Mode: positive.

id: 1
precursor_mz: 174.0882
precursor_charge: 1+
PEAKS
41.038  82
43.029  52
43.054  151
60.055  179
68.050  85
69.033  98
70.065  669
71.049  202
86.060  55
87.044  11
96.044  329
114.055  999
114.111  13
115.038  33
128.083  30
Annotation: Likely formula C6H11N3O3 ([M+H]+, ion C6H12N3O3+). (p = 0.86). Observed at 967 s.
Peak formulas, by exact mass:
41.038 = C3H5+
43.054 = C3H7+
68.050 = C4H6N+
69.033 = C4H5O+
70.065 = C4H8N+
71.049 = C4H7O+
86.060 = C4H8NO+ (C2H4N2O2 lost)
96.044 = C5H6NO+ (CH6N2O2 lost)
114.055 = C5H8NO2+ (CH4N2O lost)
Chance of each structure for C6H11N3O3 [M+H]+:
48% 2-oxoarginine, N=C(N)NCCCC(=O)C(=O)O
4% 5-(hydrazinylmethylideneamino)-2-oxopentanoic acid, NN=CNCCCC(=O)C(=O)O
48% not listed

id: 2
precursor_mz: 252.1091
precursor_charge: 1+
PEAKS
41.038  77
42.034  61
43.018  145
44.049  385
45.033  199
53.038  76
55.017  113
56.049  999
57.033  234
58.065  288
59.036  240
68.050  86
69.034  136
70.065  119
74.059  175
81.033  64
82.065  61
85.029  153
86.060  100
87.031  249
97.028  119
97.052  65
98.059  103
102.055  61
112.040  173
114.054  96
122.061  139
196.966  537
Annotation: Likely formula C9H17NO7 ([M+H]+, ion C9H18NO7+). (p = 0.94). Observed at 981 s.
Peak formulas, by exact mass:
41.038 = C3H5+
42.034 = C2H4N+
43.018 = C2H3O+
44.049 = C2H6N+
45.033 = C2H5O+
53.038 = C4H5+
55.017 = C3H3O+
56.049 = C3H6N+
57.033 = C3H5O+
58.065 = C3H8N+
68.050 = C4H6N+
69.034 = C4H5O+
70.065 = C4H8N+
74.059 = C3H8NO+
81.033 = C5H5O+
82.065 = C5H8N+
85.029 = C4H5O2+
86.060 = C4H8NO+
97.028 = C5H5O2+
98.059 = C5H8NO+
102.055 = C4H8NO2+
112.040 = C5H6NO2+
114.054 = C5H8NO2+
122.061 = C7H8NO+
Chance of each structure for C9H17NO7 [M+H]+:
15% CC(OC(C(N)C=O)C(O)C(O)CO)C(=O)O
10% CC(NC(C=O)C(O)C(O)C(O)CO)C(=O)O
4% N-(1-deoxy-fructopyranos-1-yl)-alanine betaine, CC(NCC1(O)OCC(O)C(O)C1O)C(=O)O
71% not listed

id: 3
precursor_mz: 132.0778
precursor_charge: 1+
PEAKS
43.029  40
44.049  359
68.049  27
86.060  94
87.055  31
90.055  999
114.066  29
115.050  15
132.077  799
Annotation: C4H9N3O2, seen as [M+H]+. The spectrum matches Creatine, CN(CC(=O)O)C(=N)N (MSI level 2). No standard was run, so an isomer is possible. Observed at 992 s.
Peak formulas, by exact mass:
44.049 = C2H6N+ (C2H4N2O2 lost)
87.055 = C3H7N2O+ (CH3NO lost)
90.055 = C3H8NO2+ (CH2N2 lost)
114.066 = C4H8N3O+ (H2O lost)
115.050 = C4H7N2O2+ (NH3 lost)
132.077 = C4H10N3O2+ precursor

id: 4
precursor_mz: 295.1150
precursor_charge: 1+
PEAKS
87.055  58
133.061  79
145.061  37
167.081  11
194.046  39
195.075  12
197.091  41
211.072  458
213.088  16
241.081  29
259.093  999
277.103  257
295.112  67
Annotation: Likely formula C10H18N2O8 ([M+H]+, ion C10H19N2O8+). (p = 0.97). Observed at 1004 s.
Peak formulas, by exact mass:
87.055 = C3H7N2O+
133.061 = C4H9N2O3+
197.091 = C9H13N2O3+ (CH6O5 lost)
211.072 = C9H11N2O4+ (CH8O4 lost)
259.093 = C10H15N2O6+ (2 H2O lost)
295.112 = C10H19N2O8+ precursor
Chance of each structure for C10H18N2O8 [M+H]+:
31% Fructose-asparagine, NC(=O)CC(NCC(=O)C(O)C(O)C(O)CO)C(=O)O
4% NC(=O)CC(NCC1(O)OCC(O)C(O)C1O)C(=O)O
4% NC(=O)CC(NC(C=O)C(O)C(O)C(O)CO)C(=O)O (in silico)
61% not listed

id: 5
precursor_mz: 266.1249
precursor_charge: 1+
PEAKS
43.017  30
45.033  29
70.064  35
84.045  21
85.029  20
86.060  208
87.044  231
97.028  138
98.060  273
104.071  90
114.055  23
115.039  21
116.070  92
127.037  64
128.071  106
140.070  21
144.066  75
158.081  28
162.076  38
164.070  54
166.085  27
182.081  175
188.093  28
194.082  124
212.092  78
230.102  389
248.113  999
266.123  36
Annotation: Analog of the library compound (O=CC(NCC(O)C(O)CO)C(O)C(O)C(O)CO); mass difference -18.0106, -H2O. Ion formula C10H20NO7+. Suggests water lost: an anhydro form, or an in-source dehydration ion of the same compound. The link is tentative. Observed at 1013 s.
Peak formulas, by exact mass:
84.045 = C4H6NO+
85.029 = C4H5O2+
86.060 = C4H8NO+
87.044 = C4H7O2+
97.028 = C5H5O2+
98.060 = C5H8NO+
104.071 = C4H10NO2+
114.055 = C5H8NO2+
116.070 = C5H10NO2+
128.071 = C6H10NO2+
140.070 = C7H10NO2+
144.066 = C6H10NO3+
158.081 = C7H12NO3+
164.070 = C9H10NO2+
182.081 = C9H12NO3+ (CH8O4 lost)
194.082 = C10H12NO3+ (H8O4 lost)
230.102 = C10H16NO5+ (2 H2O lost)
248.113 = C10H18NO6+ (H2O lost)
266.123 = C10H20NO7+ precursor

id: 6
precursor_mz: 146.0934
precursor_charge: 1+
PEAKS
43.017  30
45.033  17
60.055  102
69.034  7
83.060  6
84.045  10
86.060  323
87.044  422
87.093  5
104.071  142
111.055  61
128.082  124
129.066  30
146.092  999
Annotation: C5H11N3O2, seen as [M+H]+. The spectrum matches 4-guanidinobutanoic acid, N=C(N)NCCCC(=O)O (MSI level 2). A positional isomer or stereoisomer could give the same spectrum. Observed at 1020 s.
Peak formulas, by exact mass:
43.017 = C2H3O+
45.033 = C2H5O+
69.034 = C4H5O+ (CH7N3O lost)
83.060 = C4H7N2+ (CH5NO2 lost)
86.060 = C4H8NO+ (CH4N2O lost)
87.044 = C4H7O2+ (piece *CCCC(=O)O)
104.071 = C4H10NO2+ (CH2N2 lost)
111.055 = C5H7N2O+ (H2O + NH3 lost)
128.082 = C5H10N3O+ (H2O lost)
129.066 = C5H9N2O2+ (NH3 lost)
146.092 = C5H12N3O2+ precursor

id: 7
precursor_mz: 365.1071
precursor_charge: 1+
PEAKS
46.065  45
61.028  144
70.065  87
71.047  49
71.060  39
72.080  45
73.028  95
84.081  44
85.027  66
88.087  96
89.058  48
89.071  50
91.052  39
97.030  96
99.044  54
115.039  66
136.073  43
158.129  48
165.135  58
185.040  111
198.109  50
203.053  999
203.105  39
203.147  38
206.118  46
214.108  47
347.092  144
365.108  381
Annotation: Ion formula C12H22NaO11+; adduct and structure open. (p = 0.99). Observed at 1025 s.
Peak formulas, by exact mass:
61.028 = C2H5O2+
73.028 = C3H5O2+
85.027 = C4H5O2+
99.044 = C5H7O2+
115.039 = C5H7O3+
203.053 = C6H12NaO6+
365.108 = C12H22NaO11+ precursor

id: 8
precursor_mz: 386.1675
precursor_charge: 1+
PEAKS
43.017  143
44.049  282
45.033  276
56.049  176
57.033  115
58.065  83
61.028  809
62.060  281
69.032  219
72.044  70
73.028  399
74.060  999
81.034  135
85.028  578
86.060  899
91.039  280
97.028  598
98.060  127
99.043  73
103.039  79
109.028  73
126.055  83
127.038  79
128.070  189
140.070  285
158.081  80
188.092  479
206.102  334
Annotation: Likely formula C14H27NO11 ([M+H]+, ion C14H28NO11+). (p = 0.97). Observed at 1035 s.
Peak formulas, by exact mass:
43.017 = C2H3O+
44.049 = C2H6N+
45.033 = C2H5O+
56.049 = C3H6N+
57.033 = C3H5O+
58.065 = C3H8N+
61.028 = C2H5O2+
62.060 = C2H8NO+
72.044 = C3H6NO+
73.028 = C3H5O2+
74.060 = C3H8NO+
81.034 = C5H5O+
85.028 = C4H5O2+
86.060 = C4H8NO+
91.039 = C3H7O3+
97.028 = C5H5O2+
98.060 = C5H8NO+
99.043 = C5H7O2+
103.039 = C4H7O3+
109.028 = C6H5O2+
126.055 = C6H8NO2+
127.038 = C6H7O3+
128.070 = C6H10NO2+
140.070 = C7H10NO2+
158.081 = C7H12NO3+
188.092 = C8H14NO4+
206.102 = C8H16NO5+
Chance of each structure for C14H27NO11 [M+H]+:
9% OCCNCC1(O)OCC(O)C(OC2OC(CO)C(O)C(O)C2O)C1O (in silico)
5% NCCOC1OC(COC2OC(CO)C(O)C(O)C2O)C(O)C(O)C1O
4% OCC1OC(NCCOC2OC(CO)C(O)C(O)C2O)C(O)C(O)C1O
4% OCCNC1OC(CO)C(OC2OC(CO)C(O)C(O)C2O)C(O)C1O
3% OCCNCC1(O)OCC(O)C(O)C1OC1OC(CO)C(O)C(O)C1O (in silico)
75% not listed

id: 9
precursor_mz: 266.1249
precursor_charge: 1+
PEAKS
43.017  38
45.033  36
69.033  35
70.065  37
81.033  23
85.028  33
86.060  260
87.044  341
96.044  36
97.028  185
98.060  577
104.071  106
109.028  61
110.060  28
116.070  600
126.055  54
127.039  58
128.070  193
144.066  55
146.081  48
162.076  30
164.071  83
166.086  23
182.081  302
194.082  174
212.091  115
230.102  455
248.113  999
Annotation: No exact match. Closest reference: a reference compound, CC(NC(C=O)C(O)C(O)C(O)CO)C(O)O ([M+H]+ 254.1234), shifted by +12.0000 (+C). Likely C10H19NO7, observed as [M+H]+. The link is tentative. Observed at 1048 s.
Peak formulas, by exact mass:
81.033 = C5H5O+
85.028 = C4H5O2+
86.060 = C4H8NO+
96.044 = C5H6NO+
97.028 = C5H5O2+
98.060 = C5H8NO+
104.071 = C4H10NO2+
109.028 = C6H5O2+
110.060 = C6H8NO+
116.070 = C5H10NO2+
127.039 = C6H7O3+
128.070 = C6H10NO2+
144.066 = C6H10NO3+
146.081 = C6H12NO3+
164.071 = C9H10NO2+
166.086 = C9H12NO2+
182.081 = C9H12NO3+ (CH8O4 lost)
212.091 = C10H14NO4+ (3 H2O lost)
230.102 = C10H16NO5+ (2 H2O lost)
248.113 = C10H18NO6+ (H2O lost)

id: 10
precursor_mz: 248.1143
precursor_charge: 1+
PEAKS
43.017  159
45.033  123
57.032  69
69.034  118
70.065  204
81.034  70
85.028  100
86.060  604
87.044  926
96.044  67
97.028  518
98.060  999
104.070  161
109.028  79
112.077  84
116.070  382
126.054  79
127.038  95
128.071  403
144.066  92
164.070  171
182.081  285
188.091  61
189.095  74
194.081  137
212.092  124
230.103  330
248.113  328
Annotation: Ion formula C10H18NO6+; adduct and structure open. (p = 1.00). Observed at 1058 s.
Peak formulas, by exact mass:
43.017 = C2H3O+
45.033 = C2H5O+
69.034 = C4H5O+
70.065 = C4H8N+
81.034 = C5H5O+
85.028 = C4H5O2+
86.060 = C4H8NO+
87.044 = C4H7O2+
96.044 = C5H6NO+
97.028 = C5H5O2+
98.060 = C5H8NO+
104.070 = C4H10NO2+
109.028 = C6H5O2+
116.070 = C5H10NO2+
126.054 = C6H8NO2+
127.038 = C6H7O3+
128.071 = C6H10NO2+
144.066 = C6H10NO3+
164.070 = C9H10NO2+ (CH8O4 lost)
182.081 = C9H12NO3+ (CH6O3 lost)
188.091 = C8H14NO4+ (C2H4O2 lost)
194.081 = C10H12NO3+ (3 H2O lost)
212.092 = C10H14NO4+ (2 H2O lost)
230.103 = C10H16NO5+ (H2O lost)
248.113 = C10H18NO6+ precursor

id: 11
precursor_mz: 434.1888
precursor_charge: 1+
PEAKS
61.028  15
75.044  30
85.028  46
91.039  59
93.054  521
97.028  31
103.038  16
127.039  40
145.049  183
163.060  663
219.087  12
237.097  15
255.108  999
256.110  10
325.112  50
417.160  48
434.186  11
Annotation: Likely formula C15H28O13 ([M+NH4]+, ion C15H32NO13+). (p = 0.94). Observed at 1091 s.
Peak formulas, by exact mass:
85.028 = C4H5O2+
91.039 = C3H7O3+
93.054 = C3H9O3+
145.049 = C6H9O4+
163.060 = C6H11O5+
255.108 = C9H19O8+
325.112 = C12H21O10+
417.160 = C15H29O13+ (NH3 lost)
434.186 = C15H32NO13+ precursor
Chance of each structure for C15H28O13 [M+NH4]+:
9% OCC(O)COC1OC(COC2OC(CO)C(O)C(O)C2O)C(O)C(O)C1O
5% OCC1OC(OCC(O)COC2OC(CO)C(O)C(O)C2O)C(O)C(O)C1O
4% 2-(D-glucopyranosyloxy)-3-hydroxypropyl D-galactopyranoside, OCC(COC1OC(CO)C(O)C(O)C1O)OC1OC(CO)C(O)C(O)C1O
82% not listed

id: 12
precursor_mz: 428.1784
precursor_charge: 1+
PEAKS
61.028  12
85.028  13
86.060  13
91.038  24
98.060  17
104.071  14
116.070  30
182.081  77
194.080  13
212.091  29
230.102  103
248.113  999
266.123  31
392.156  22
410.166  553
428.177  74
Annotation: Likely formula C16H29NO12 ([M+H]+, ion C16H30NO12+). (p = 0.96). Observed at 1108 s.
Peak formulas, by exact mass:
182.081 = C9H12NO3+
230.102 = C10H16NO5+
248.113 = C10H18NO6+
410.166 = C16H28NO11+ (H2O lost)
428.177 = C16H30NO12+ precursor
Chance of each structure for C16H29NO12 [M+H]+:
6% O=C(O)CCCNCC1(O)OCC(O)C(OC2OC(CO)C(O)C(O)C2O)C1O (in silico)
4% O=C(O)CCCNCC1(O)OC(CO)C(OC2OC(CO)C(O)C(O)C2O)C1O (in silico)
90% not listed

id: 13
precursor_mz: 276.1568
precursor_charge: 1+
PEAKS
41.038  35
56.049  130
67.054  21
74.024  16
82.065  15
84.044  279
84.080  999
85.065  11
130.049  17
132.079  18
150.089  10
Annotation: Likely formula C11H21N3O5 ([M+H]+, ion C11H22N3O5+). (p = 0.99). Observed at 1144 s.
Peak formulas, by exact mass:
56.049 = C3H6N+
84.044 = C4H6NO+
84.080 = C5H10N+
Chance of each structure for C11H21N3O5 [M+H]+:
34% gamma-Glutamyllysine, NCCCCC(NC(=O)CCC(N)C(=O)O)C(=O)O
10% lysylglutamic acid, NCCCCC(N)C(=O)NC(CCC(=O)O)C(=O)O
4% H-Glu-Lys-OH, NCCCCC(NC(=O)C(N)CCC(=O)O)C(=O)O
4% NC(CCCCNC(=O)CCC(N)C(=O)O)C(=O)O
48% not listed

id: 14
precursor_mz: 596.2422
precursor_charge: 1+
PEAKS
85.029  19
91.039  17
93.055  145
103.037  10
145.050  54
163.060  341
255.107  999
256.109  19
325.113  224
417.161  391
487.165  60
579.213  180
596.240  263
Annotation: Likely formula C21H38O18 ([M+NH4]+, ion C21H42NO18+). (p = 0.97). Observed at 1172 s.
Peak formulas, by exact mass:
93.055 = C3H9O3+
145.050 = C6H9O4+
163.060 = C6H11O5+
255.107 = C9H19O8+
417.161 = C15H29O13+
487.165 = C18H31O15+
579.213 = C21H39O18+ (NH3 lost)
596.240 = C21H42NO18+ precursor

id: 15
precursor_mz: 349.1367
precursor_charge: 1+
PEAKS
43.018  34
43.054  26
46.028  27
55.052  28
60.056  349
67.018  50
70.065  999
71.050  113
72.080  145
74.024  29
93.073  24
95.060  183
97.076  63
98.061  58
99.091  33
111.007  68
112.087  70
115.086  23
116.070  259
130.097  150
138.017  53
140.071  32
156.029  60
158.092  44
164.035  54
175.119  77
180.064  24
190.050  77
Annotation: Likely formula C12H20N4O8 ([M+H]+, ion C12H21N4O8+). (p = 0.98). Observed at 1186 s.
Peak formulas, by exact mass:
67.018 = C4H3O+
70.065 = C4H8N+
71.050 = C4H7O+
72.080 = C4H10N+
95.060 = C5H7N2+
97.076 = C5H9N2+
111.007 = C5H3O3+
112.087 = C5H10N3+
116.070 = C5H10NO2+
130.097 = C5H12N3O+
156.029 = C6H6NO4+
158.092 = C6H12N3O2+
164.035 = C8H6NO3+
175.119 = C6H15N4O2+
190.050 = C10H8NO3+
Chance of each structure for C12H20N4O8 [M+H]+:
21% N=C(N)NCCCC(NC(=O)C(O)(CC(=O)O)CC(=O)O)C(=O)O
10% N2-(2-Carboxymethyl-2-hydroxysuccinoyl)arginine, COC(=O)C(O)(CC(=O)O)C(=O)NC(CCCNC(=N)N)C(=O)O
5% NC(N)=NCCCC(N)C(=O)OC(=O)CC(O)(CC(=O)O)C(=O)O
64% not listed

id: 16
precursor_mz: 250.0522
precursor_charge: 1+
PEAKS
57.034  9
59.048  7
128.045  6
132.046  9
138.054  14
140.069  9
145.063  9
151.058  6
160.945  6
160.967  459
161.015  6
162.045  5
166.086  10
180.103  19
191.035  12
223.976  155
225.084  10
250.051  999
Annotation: Ion formula C7H17KNO4S+; adduct and structure open. Another ion of the same compound would help confirm this. (p = 0.96). Observed at 1188 s.
Peak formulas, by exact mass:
160.967 = C3H6KO3S+ (C4H11NO lost)
250.051 = C7H17KNO4S+ precursor

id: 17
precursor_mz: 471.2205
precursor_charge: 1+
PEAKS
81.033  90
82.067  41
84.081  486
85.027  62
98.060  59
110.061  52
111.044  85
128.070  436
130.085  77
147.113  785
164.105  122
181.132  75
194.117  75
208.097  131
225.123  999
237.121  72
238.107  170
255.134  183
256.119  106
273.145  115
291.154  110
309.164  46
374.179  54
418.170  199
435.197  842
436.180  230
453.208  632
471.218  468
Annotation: Ion formula C18H35N2O12+; adduct and structure open. (p = 0.99). Observed at 1243 s.
Peak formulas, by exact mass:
81.033 = C5H5O+
84.081 = C5H10N+
85.027 = C4H5O2+
98.060 = C5H8NO+
111.044 = C6H7O2+
128.070 = C6H10NO2+
130.085 = C6H12NO2+
147.113 = C6H15N2O2+
194.117 = C11H16NO2+
208.097 = C11H14NO3+
225.123 = C11H17N2O3+
238.107 = C12H16NO4+
255.134 = C12H19N2O4+
273.145 = C12H21N2O5+
291.154 = C12H23N2O6+
309.164 = C12H25N2O7+
374.179 = C17H28NO8+ (CH7NO4 lost)
418.170 = C18H28NO10+ (2 H2O + NH3 lost)
435.197 = C18H31N2O10+ (2 H2O lost)
436.180 = C18H30NO11+ (H2O + NH3 lost)
453.208 = C18H33N2O11+ (H2O lost)
471.218 = C18H35N2O12+ precursor

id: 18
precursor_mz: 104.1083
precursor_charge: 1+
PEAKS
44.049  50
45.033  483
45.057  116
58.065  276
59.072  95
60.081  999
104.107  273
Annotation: Ion formula C5H14NO+; adduct and structure open. (p = 0.92). Observed at 1291 s.
Peak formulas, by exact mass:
44.049 = C2H6N+ (C3H8O lost)
45.033 = C2H5O+ (C3H9N lost)
58.065 = C3H8N+ (C2H6O lost)
60.081 = C3H10N+ (C2H4O lost)
104.107 = C5H14NO+ precursor

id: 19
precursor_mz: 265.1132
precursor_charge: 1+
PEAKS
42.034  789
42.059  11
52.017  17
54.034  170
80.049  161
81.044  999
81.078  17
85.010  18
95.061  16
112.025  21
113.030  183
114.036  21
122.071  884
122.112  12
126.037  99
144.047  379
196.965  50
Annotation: Putatively Thiamine (C12H17N4OS, [M]+): Cc1ncc(C[n+]2csc(CCO)c2C)c(N)n1 Regioisomers cannot be ruled out by MS2. Observed at 1327 s.
Peak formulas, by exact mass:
42.034 = C2H4N+
52.017 = C3H2N+
54.034 = C3H4N+
80.049 = C5H6N+
81.044 = C4H5N2+
85.010 = C4H5S+
114.036 = C5H8NS+
122.071 = C6H8N3+ (piece *Cc1cnc(C)nc1N)
126.037 = C6H8NS+
144.047 = C6H10NOS+

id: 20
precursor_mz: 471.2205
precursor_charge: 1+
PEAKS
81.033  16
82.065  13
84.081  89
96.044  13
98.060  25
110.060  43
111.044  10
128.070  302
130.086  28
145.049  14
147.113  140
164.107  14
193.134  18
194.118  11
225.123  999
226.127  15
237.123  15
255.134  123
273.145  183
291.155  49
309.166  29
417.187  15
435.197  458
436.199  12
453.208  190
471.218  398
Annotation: Ion formula C18H35N2O12+; adduct and structure open. (p = 0.99). Observed at 1345 s.
Peak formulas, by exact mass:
84.081 = C5H10N+
110.060 = C6H8NO+
128.070 = C6H10NO2+
147.113 = C6H15N2O2+
225.123 = C11H17N2O3+
255.134 = C12H19N2O4+
273.145 = C12H21N2O5+
291.155 = C12H23N2O6+
435.197 = C18H31N2O10+ (2 H2O lost)
453.208 = C18H33N2O11+ (H2O lost)
471.218 = C18H35N2O12+ precursor

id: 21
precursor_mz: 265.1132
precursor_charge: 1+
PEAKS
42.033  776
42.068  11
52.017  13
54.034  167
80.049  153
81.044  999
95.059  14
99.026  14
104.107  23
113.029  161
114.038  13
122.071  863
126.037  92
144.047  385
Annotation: [M]+ of Thiamine (C12H17N4OS); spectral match. Cc1ncc(C[n+]2csc(CCO)c2C)c(N)n1. Observed at 1356 s.
Peak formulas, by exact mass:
42.033 = C2H4N+
52.017 = C3H2N+
54.034 = C3H4N+
80.049 = C5H6N+
81.044 = C4H5N2+
99.026 = C5H7S+
114.038 = C5H8NS+
122.071 = C6H8N3+ (piece *Cc1cnc(C)nc1N)
126.037 = C6H8NS+
144.047 = C6H10NOS+

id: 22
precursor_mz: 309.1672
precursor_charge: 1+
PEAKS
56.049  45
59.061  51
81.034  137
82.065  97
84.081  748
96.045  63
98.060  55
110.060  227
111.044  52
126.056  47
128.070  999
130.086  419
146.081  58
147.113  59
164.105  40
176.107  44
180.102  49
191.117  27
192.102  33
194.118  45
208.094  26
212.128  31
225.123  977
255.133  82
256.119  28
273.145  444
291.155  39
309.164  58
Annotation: Level 2: fructosyl-lysine | C12H24N2O7 | [M+H]+ | NC(CCCCNCC(=O)C(O)C(O)C(O)CO)C(=O)O. Observed at 1359 s.
Peak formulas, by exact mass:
81.034 = C5H5O+
82.065 = C5H8N+
84.081 = C5H10N+
96.045 = C5H6NO+
98.060 = C5H8NO+
110.060 = C6H8NO+
111.044 = C6H7O2+
128.070 = C6H10NO2+
130.086 = C6H12NO2+ (piece *CCCCC(N)C(=O)O)
146.081 = C6H12NO3+
147.113 = C6H15N2O2+ (piece *NCCCCC(N)C(=O)O)
176.107 = C11H14NO+
180.102 = C10H14NO2+
194.118 = C11H16NO2+
212.128 = C11H18NO3+ (CH7NO4 lost)
225.123 = C11H17N2O3+ (CH8O4 lost)
255.133 = C12H19N2O4+ (3 H2O lost)
273.145 = C12H21N2O5+ (2 H2O lost)
291.155 = C12H23N2O6+ (H2O lost)
309.164 = C12H25N2O7+ precursor

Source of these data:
Species: Mus musculus
MS platform: Agilent 6545 series quadrupole
Sample: time: day 8; material: feces; mouse group: C; strain: C57BL/6
Dataset: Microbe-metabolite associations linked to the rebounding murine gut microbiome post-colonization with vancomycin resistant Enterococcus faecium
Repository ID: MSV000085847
